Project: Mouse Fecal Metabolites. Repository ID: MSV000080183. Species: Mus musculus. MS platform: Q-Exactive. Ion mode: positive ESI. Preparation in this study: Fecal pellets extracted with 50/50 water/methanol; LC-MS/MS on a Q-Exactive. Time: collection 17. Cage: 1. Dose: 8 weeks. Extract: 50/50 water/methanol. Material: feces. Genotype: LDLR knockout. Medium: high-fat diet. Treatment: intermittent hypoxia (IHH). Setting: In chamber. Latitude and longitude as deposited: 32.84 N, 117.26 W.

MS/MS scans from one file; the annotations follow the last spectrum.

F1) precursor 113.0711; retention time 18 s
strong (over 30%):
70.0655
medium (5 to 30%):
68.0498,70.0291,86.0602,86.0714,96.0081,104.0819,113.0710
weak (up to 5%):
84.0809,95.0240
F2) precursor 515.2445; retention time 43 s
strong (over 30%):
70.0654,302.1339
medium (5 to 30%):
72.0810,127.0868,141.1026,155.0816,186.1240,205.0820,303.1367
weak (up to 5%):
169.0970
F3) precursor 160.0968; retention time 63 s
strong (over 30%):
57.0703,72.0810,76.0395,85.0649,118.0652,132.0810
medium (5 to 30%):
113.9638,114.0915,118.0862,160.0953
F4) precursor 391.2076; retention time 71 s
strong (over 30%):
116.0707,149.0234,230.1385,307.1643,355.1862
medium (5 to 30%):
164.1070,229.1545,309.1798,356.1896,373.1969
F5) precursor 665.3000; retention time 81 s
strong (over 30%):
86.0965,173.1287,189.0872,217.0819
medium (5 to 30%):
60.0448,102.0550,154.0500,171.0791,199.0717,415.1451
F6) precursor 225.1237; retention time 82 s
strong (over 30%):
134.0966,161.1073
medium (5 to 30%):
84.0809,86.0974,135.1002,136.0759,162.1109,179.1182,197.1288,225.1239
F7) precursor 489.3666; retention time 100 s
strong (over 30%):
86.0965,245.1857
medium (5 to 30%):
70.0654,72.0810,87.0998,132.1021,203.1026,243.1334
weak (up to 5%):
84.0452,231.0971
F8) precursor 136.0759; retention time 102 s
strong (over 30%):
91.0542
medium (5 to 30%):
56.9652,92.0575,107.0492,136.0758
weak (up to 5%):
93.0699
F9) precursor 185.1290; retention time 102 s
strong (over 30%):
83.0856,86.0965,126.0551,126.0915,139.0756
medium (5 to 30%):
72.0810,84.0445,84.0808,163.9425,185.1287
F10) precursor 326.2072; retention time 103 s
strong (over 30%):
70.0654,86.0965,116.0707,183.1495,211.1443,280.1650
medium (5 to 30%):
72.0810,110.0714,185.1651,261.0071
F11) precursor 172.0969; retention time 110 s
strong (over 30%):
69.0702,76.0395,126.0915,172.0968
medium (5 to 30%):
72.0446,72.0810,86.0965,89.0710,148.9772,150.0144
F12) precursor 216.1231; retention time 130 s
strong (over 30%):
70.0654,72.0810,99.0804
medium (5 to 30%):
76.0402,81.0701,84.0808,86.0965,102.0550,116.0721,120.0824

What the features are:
F1 (113.0711): Ion formula C5H9N2O+; adduct and structure open. Possibly formed in the source.
Annotated peaks: m/z 68.0498 C4H6N+ | m/z 70.0291 C3H4NO+ | m/z 70.0655 C4H8N+ | m/z 86.0602 C4H8NO+ | m/z 113.0710 C5H9N2O+ precursor
F2 (515.2445): C21H35N6O9+; most likely C21H34N6O9 as [M+H]+. No structure assigned.
Possible structures for C21H34N6O9 [M+H]+ (probability): CC(C)C(NC(=O)C(N)CC(N)=O)C(=O)N1CCCC1C(=O)NCC(=O)NC(CCC(=O)O)C(=O)O (in silico) 21% | none of these 79%
Annotated peaks: m/z 70.0654 C4H8N+ | m/z 72.0810 C4H10N+ | m/z 127.0868 C6H11N2O+ | m/z 141.1026 C7H13N2O+ | m/z 155.0816 C7H11N2O2+ | m/z 169.0970 C8H13N2O2+ | m/z 186.1240 C8H16N3O2+ | m/z 205.0820 C7H13N2O5+ | m/z 302.1339 C12H20N3O6+
F3 (160.0968): C7H14NO3+; most likely C7H13NO3 as [M+H]+. No structure assigned. (p = 0.95).
Possible structures for C7H13NO3 [M+H]+ (probability): Gly-C5:0, CCCCC(=O)NCC(=O)O 29% | Isovalerylglycine, CC(C)CC(=O)NCC(=O)O 15% | 2-methylbutyrylglycine, CCC(C)C(=O)NCC(=O)O 5% | none of these 51%
Annotated peaks: m/z 57.0703 C4H9+ | m/z 72.0810 C4H10N+ | m/z 76.0395 C2H6NO2+ | m/z 85.0649 C5H9O+ | m/z 114.0915 C6H12NO+ | m/z 118.0862 C5H12NO2+ | m/z 160.0953 C7H14NO3+ precursor
F4 (391.2076): C17H31N2O8+; most likely C17H30N2O8 as [M+H]+. No structure assigned.
Possible structures for C17H30N2O8 [M+H]+ (probability): CC(C)CC(NCC(=O)C(O)C(O)C(O)CO)C(=O)N1CCCC1C(=O)O (in silico) 17% | CCC(C)C(NCC(=O)C(O)C(O)C(O)CO)C(=O)N1CCCC1C(=O)O (in silico) 3% | none of these 80%
Annotated peaks: m/z 116.0707 C5H10NO2+ | m/z 149.0234 C8H5O3+ | m/z 164.1070 C10H14NO+ | m/z 229.1545 C11H21N2O3+ | m/z 230.1385 C11H20NO4+ | m/z 307.1643 C16H23N2O4+ | m/z 309.1798 C16H25N2O4+ | m/z 355.1862 C17H27N2O6+ | m/z 373.1969 C17H29N2O7+
F5 (665.3000): C26H45N6O14+; most likely C26H44N6O14 as [M+H]+. No structure assigned. Class: Polypeptides.
Annotated peaks: m/z 60.0448 C2H6NO+ | m/z 86.0965 C5H12N+ | m/z 102.0550 C4H8NO2+ | m/z 154.0500 C7H8NO3+ | m/z 171.0791 C10H9N3+• | m/z 173.1287 C8H17N2O2+ | m/z 189.0872 C7H13N2O4+ | m/z 217.0819 C8H13N2O5+
F6 (225.1237): C11H17N2O3+; most likely C11H16N2O3 as [M+H]+. No structure assigned. Class: Carboxylic acids and derivatives. (p = 0.79).
Possible structures for C11H16N2O3 [M+H]+ (probability): 2-amino-6-(2-formylpyrrol-1-yl)hexanoic acid, NC(CCCCn1cccc1C=O)C(=O)O 20% | O=CNC(CCCCn1cccc1)C(=O)O (in silico) 5% | none of these 75%
Annotated peaks: m/z 84.0809 C5H10N+ | m/z 86.0974 C5H12N+ | m/z 134.0966 C9H12N+ | m/z 136.0759 C8H10NO+ | m/z 161.1073 C10H13N2+ | m/z 179.1182 C10H15N2O+ | m/z 197.1288 C10H17N2O2+ | m/z 225.1239 C11H17N2O3+ precursor
F7 (489.3666): Ion formula C24H49N4O6+; adduct and structure open.
Possible structures for C12H24N2O3 [2M+H]+ (probability): H-Leu-Ile-OH, CCC(C)C(NC(=O)C(N)CC(C)C)C(=O)O 27% | Leucylleucine, CC(C)CC(N)C(=O)NC(CC(C)C)C(=O)O 13% | Isoleucylisoleucine, CCC(C)C(N)C(=O)NC(C(=O)O)C(C)CC 11% | H-Ile-Leu-OH, CCC(C)C(N)C(=O)NC(CC(C)C)C(=O)O 9% | none of these 40%
Annotated peaks: m/z 70.0654 C4H8N+ | m/z 72.0810 C4H10N+ | m/z 84.0452 C4H6NO+ | m/z 86.0965 C5H12N+ | m/z 132.1021 C6H14NO2+ | m/z 203.1026 C8H15N2O4+ | m/z 231.0971 C9H15N2O5+ | m/z 243.1334 C11H19N2O4+ | m/z 245.1857 C12H25N2O3+
F8 (136.0759): Ion formula C8H10NO+; adduct and structure open.
Annotated peaks: m/z 91.0542 C7H7+ | m/z 107.0492 C7H7O+ | m/z 136.0758 C8H10NO+ precursor
F9 (185.1290): Ion formula C9H17N2O2+; adduct and structure open. (p = 0.96).
Annotated peaks: m/z 72.0810 C4H10N+ | m/z 83.0856 C6H11+ | m/z 84.0445 C4H6NO+ | m/z 84.0808 C5H10N+ | m/z 86.0965 C5H12N+ | m/z 126.0551 C6H8NO2+ | m/z 126.0915 C7H12NO+ | m/z 139.0756 C8H11O2+ | m/z 185.1287 C9H17N2O2+ precursor
F10 (326.2072): C16H28N3O4+; most likely C16H27N3O4 as [M+H]+. No structure assigned. Class: Carboxylic acids and derivatives.
Possible structures for C16H27N3O4 [M+H]+ (probability): Pro-Leu-Pro, CC(C)CC(NC(=O)C1CCCN1)C(=O)N1CCCC1C(=O)O 21% | Pro-Ile-Pro, CCC(C)C(NC(=O)C1CCCN1)C(=O)N1CCCC1C(=O)O 18% | none of these 61%
Annotated peaks: m/z 70.0654 C4H8N+ | m/z 72.0810 C4H10N+ | m/z 86.0965 C5H12N+ | m/z 110.0714 C5H8N3+ | m/z 116.0707 C5H10NO2+ | m/z 183.1495 C10H19N2O+ | m/z 185.1651 C10H21N2O+ | m/z 211.1443 C11H19N2O2+ | m/z 280.1650 C14H22N3O3+
F11 (172.0969): Ion formula C8H14NO3+; adduct and structure open. Class: Carboxylic acids and derivatives.
Annotated peaks: m/z 69.0702 C5H9+ | m/z 72.0446 C3H6NO+ | m/z 72.0810 C4H10N+ | m/z 76.0395 C2H6NO2+ | m/z 86.0965 C5H12N+ | m/z 126.0915 C7H12NO+ | m/z 172.0968 C8H14NO3+ precursor
F12 (216.1231): C10H18NO4+; most likely C10H17NO4 as [M+H]+. No structure assigned.
Annotated peaks: m/z 70.0654 C4H8N+ | m/z 72.0810 C4H10N+ | m/z 76.0402 C2H6NO2+ | m/z 81.0701 C6H9+ | m/z 84.0808 C5H10N+ | m/z 86.0965 C5H12N+ | m/z 99.0804 C6H11O+ | m/z 102.0550 C4H8NO2+
